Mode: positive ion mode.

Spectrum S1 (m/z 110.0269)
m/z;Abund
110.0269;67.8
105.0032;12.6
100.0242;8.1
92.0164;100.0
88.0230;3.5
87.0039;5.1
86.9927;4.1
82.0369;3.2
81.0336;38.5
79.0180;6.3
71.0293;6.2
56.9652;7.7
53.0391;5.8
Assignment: Ion C2H8NO2S+, likely [M+H]+ of C2H7NO2S; structure open. (p = 0.99). Eluted at 0.3 min.
Peaks:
  110.0269 = precursor
  92.0164 = C2H6NOS+ loss of H2O
Candidates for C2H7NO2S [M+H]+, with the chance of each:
  Hypotaurine, NCCS(=O)O (0.47)
  not listed (0.53)

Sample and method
Source given for the study: environmental samples
Mass spectrometer: Q Exactive
Preparation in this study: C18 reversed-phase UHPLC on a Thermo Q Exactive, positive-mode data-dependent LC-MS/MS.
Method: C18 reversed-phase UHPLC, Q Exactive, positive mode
Project: EMP 500 Metabolomics
Keywords: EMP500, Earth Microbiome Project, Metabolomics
